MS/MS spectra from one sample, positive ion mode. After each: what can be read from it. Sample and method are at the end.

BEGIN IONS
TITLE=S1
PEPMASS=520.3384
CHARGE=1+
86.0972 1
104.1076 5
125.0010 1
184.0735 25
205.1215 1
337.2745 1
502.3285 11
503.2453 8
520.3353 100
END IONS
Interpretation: [M+H]+ of LPC 18:2, C26H50NO7P (rule-based lipid annotation). It comes off at 85 s.
Fragment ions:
- 520.3353 precursor
- 502.3285 C26H49NO6P+ loss of H2O
- 337.2745 C21H37O3+
- 205.1215 C13H17O2+
- 184.0735 C5H15NO4P+
- 125.0010 C2H6O4P+
- 104.1076 C5H14NO+
- 86.0972 C5H12N+

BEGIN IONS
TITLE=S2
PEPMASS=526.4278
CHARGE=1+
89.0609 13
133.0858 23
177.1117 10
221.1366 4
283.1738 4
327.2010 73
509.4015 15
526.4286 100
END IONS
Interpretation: C27H60NO8+; most likely C27H56O8 as [M+NH4]+. No structure assigned. Likely class: Organooxygen compounds. It comes off at 120 s.
Fragment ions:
- 526.4286 precursor
- 509.4015 C27H57O8+ loss of NH3
- 327.2010 C14H31O8+
- 283.1738 C12H27O7+

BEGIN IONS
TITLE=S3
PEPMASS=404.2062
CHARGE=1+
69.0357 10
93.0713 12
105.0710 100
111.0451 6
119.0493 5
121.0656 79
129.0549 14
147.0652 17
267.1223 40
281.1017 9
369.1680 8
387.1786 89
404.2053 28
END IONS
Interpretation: C22H30NO6+; most likely C22H26O6 as [M+NH4]+. No structure assigned. It comes off at 31 s.
Fragment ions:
- 404.2053 precursor
- 387.1786 C22H27O6+ loss of NH3
- 369.1680 C22H25O5+ loss of H2O + NH3
- 281.1017 C14H17O6+
- 267.1223 C14H19O5+
- 147.0652 C6H11O4+
- 129.0549 C6H9O3+
- 121.0656 C8H9O+
- 119.0493 C8H7O+
- 111.0451 C6H7O2+
- 105.0710 C8H9+
Ranked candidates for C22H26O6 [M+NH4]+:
- Cc1ccc(C2OC3COC(c4ccc(C)cc4)OC3C(C(O)CO)O2)cc1, p=0.47
- Cc1cccc(C2OC3COC(c4cccc(C)c4)OC3C(C(O)CO)O2)c1, p=0.06
- Cc1ccccc1C1OC2COC(c3ccccc3C)OC2C(C(O)CO)O1, p=0.05
- Cc1ccc(C2OCC(C3OC(c4ccc(C)cc4)OC3C(O)CO)O2)cc1, p=0.04
- not listed, p=0.38

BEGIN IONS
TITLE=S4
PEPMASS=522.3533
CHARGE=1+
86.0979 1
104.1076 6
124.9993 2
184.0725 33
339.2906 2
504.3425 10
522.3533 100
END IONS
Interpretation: Level 3: LPC 18:1 | C26H52NO7P | [M+H]+. Double-bond position and branching are not determined. It comes off at 105 s.
Fragment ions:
- 522.3533 precursor
- 504.3425 C26H51NO6P+ loss of H2O
- 339.2906 C21H39O3+
- 184.0725 C5H15NO4P+
- 124.9993 C2H6O4P+
- 104.1076 C5H14NO+

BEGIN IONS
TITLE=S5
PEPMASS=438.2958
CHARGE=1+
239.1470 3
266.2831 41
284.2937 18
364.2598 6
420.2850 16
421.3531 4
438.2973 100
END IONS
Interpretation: C21H44NO6P, [M+H]+: LPE O-16:1 or an isomer (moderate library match). The chain is known only by its carbons and double bonds. It comes off at 119 s.
Fragment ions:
- 438.2973 precursor
- 420.2850 C21H43NO5P+ loss of H2O
- 364.2598 C18H39NO4P+ loss of C3H6O2
- 284.2937 C18H38NO+
- 266.2831 C18H36N+

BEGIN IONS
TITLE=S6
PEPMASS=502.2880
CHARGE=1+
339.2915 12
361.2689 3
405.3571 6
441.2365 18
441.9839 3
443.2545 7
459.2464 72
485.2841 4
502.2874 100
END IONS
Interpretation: LPE 18:1, C23H46NO7P, [M+Na]+ (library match). Double-bond position and branching are not determined. It comes off at 115 s.
Fragment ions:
- 502.2874 precursor
- 459.2464 C21H41NaO7P+ loss of C2H5N
- 441.2365 C21H39NaO6P+ loss of C2H7NO
- 361.2689 C21H38NaO3+
- 339.2915 C21H39O3+

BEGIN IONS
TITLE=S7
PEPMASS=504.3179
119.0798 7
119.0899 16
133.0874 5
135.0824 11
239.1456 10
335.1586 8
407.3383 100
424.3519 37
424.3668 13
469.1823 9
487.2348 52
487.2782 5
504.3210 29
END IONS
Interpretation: No confident match or formula. It comes off at 66 s.

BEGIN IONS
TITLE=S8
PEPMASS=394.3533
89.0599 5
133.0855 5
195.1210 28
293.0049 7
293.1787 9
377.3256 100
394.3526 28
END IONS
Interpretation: Unassigned. It comes off at 106 s.

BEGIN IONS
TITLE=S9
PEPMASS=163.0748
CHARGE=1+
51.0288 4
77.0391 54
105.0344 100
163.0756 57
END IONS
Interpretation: Composition C10H11O2+; not identified further. It comes off at 58 s.
Fragment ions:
- 163.0756 precursor
- 105.0344 C7H5O+ loss of C3H6O
- 77.0391 C6H5+ loss of C4H6O2
Ranked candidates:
- Allyl benzoate, C=CCOC(=O)c1ccccc1 as [M+H]+, p=0.32
- Benzoylacetone, CC(=O)CC(=O)c1ccccc1 as [M+H]+, p=0.07
- cyclopropyl benzoate, O=C(OC1CC1)c1ccccc1 as [M+H]+, p=0.04
- 3-hydroxypropyl benzoate, O=C(OCCCO)c1ccccc1 as [M+H-H2O]+, p=0.03
- 2-hydroxypropyl benzoate, CC(O)COC(=O)c1ccccc1 as [M+H-H2O]+, p=0.03
- not listed, p=0.51

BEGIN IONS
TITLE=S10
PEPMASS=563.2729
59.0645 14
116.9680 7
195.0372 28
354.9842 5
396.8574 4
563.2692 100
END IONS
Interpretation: No annotation. It comes off at 67 s.

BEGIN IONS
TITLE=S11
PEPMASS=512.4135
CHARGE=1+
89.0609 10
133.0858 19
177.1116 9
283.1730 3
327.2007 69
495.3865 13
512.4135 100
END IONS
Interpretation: C26H58NO8+; most likely C26H54O8 as [M+NH4]+. No structure assigned. Likely class: Organooxygen compounds. It comes off at 100 s.
Fragment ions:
- 512.4135 precursor
- 495.3865 C26H55O8+ loss of NH3
- 327.2007 C14H31O8+
- 283.1730 C12H27O7+
- 177.1116 C8H17O4+
- 133.0858 C6H13O3+
- 89.0609 C4H9O2+
Ranked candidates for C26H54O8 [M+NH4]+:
- Dodecylheptaglycol, CCCCCCCCCCCCOCCOCCOCCOCCOCCOCCOCCO, p=0.18
- CCCCCCCCCCC(C)OCCOCCOCCOCCOCCOCCOCCO (in silico), p=0.07
- CCCCCCCC(CCCC)OCCOCCOCCOCCOCCOCCOCCO, p=0.06
- not listed, p=0.69

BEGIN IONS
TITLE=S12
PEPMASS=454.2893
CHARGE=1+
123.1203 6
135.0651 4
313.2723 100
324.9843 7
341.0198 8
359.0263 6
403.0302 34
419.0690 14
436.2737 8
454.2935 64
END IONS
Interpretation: Fragments are those of a lysophosphatidylethanolamine. Mass fits LPE 16:0, C21H44NO7P, as [M+H]+. It comes off at 97 s.
Fragment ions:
- 454.2935 precursor
- 313.2723 C19H37O3+
- 135.0651 C5H11O4+

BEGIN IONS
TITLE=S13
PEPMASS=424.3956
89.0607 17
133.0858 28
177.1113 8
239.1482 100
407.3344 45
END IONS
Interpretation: Unassigned. It comes off at 107 s.

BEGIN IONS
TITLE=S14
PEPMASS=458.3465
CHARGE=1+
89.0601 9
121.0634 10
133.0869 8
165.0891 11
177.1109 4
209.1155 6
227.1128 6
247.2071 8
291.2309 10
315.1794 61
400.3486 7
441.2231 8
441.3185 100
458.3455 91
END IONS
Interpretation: C25H48NO6+; most likely C25H44O6 as [M+NH4]+. No structure assigned. Likely class: Benzene and substituted derivatives. It comes off at 92 s.
Fragment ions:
- 458.3455 precursor
- 441.3185 C25H45O6+ loss of NH3
- 315.1794 C16H27O6+
- 247.2071 C17H27O+
- 209.1155 C12H17O3+
- 121.0634 C8H9O+
Ranked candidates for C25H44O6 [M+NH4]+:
- CCCCCCC(C)(C)c1ccc(OCCOCCOCCOCCOCCO)cc1, p=0.50
- CCCCCCCCCc1ccc(OCCOCCOCCOCCOCCO)cc1, p=0.06
- CCC(C)CCC(CC)c1ccc(OCCOCCOCCOCCOCCO)cc1, p=0.04
- CCCCCC(C)(CC)c1ccc(OCCOCCOCCOCCOCCO)cc1, p=0.04
- not listed, p=0.36

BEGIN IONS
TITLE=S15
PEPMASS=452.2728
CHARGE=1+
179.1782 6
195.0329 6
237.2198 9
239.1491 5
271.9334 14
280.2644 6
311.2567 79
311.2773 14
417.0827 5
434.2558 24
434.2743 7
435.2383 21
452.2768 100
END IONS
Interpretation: [M+H]+ of LPE 16:1, C21H42NO7P (rule-based lipid annotation). It comes off at 75 s.
Fragment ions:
- 452.2768 precursor
- 311.2567 C19H35O3+
- 280.2644 C18H34NO+
- 237.2198 C16H29O+
- 179.1782 C13H23+

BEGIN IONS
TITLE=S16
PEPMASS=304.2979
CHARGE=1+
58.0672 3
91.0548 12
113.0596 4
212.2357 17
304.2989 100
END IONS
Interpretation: Benzododecinium, CCCCCCCCCCCC[N+](C)(C)Cc1ccccc1 or a close isomer (C21H38N, [M]+). It comes off at 50 s.
Fragment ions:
- 304.2989 precursor
- 212.2357 C14H30N+ loss of C7H8
- 91.0548 C7H7+
Ranked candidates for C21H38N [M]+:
- Benzododecinium, CCCCCCCCCCCC[N+](C)(C)Cc1ccccc1, p=0.96
- not listed, p=0.04

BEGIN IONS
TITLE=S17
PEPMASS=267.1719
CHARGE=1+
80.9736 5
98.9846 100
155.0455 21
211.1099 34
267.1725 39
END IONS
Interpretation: Tributyl phosphate, CCCCOP(=O)(OCCCC)OCCCC; C12H27O4P, [M+H]+. No standard was run. Likely class: Organic phosphoric acids and derivatives. It comes off at 71 s.
Fragment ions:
- 267.1725 precursor
- 211.1099 C8H20O4P+ loss of C4H8
- 155.0455 C4H12O4P+
- 98.9846 H4O4P+
- 80.9736 H2O3P+
Ranked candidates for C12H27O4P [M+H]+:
- Tributyl phosphate, CCCCOP(=O)(OCCCC)OCCCC, p=0.92
- not listed, p=0.08

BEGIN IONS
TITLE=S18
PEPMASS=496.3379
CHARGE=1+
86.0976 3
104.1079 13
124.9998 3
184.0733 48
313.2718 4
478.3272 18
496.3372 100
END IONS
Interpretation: Fragments are those of a lysophosphatidylcholine. Mass fits LPC 16:0, C24H50NO7P, as [M+H]+. It comes off at 97 s.
Fragment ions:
- 496.3372 precursor
- 478.3272 C24H49NO6P+ loss of H2O
- 313.2718 C19H37O3+
- 184.0733 C5H15NO4P+
- 124.9998 C2H6O4P+
- 104.1079 C5H14NO+
- 86.0976 C5H12N+

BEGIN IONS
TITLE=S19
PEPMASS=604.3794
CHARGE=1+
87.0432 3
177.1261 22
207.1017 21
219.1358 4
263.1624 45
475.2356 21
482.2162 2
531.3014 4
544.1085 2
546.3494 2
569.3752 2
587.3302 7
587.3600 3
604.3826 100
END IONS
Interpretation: Cc1cc(CCC(=O)OCCOCCOCCOC(=O)CCc2cc(C)c(O)c(C(C)(C)C)c2)cc(C(C)(C)C)c1O or a close isomer (C34H50O8, [M+NH4]+). Likely class: Benzene and substituted derivatives. It comes off at 70 s.
Fragment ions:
- 604.3826 precursor
- 587.3600 C34H51O8+ loss of NH3
- 475.2356 C26H35O8+
- 263.1624 C16H23O3+
- 207.1017 C12H15O3+
- 177.1261 C12H17O+
- 87.0432 C4H7O2+
Ranked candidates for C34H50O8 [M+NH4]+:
- Cc1cc(CCC(=O)OCCOCCOCCOC(=O)CCc2cc(C)c(O)c(C(C)(C)C)c2)cc(C(C)(C)C)c1O, p=0.40
- Cc1cc(O)c(C(C)(C)C)cc1CCC(=O)OCCOCCOCCOC(=O)CCc1cc(C(C)(C)C)c(O)cc1C, p=0.05
- not listed, p=0.55

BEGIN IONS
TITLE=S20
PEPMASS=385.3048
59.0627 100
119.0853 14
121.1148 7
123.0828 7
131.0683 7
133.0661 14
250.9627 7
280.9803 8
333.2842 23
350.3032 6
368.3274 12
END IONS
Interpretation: Not annotated. It comes off at 76 s.

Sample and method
This injection: run type: pooled QC; method: positive ion mode
Project: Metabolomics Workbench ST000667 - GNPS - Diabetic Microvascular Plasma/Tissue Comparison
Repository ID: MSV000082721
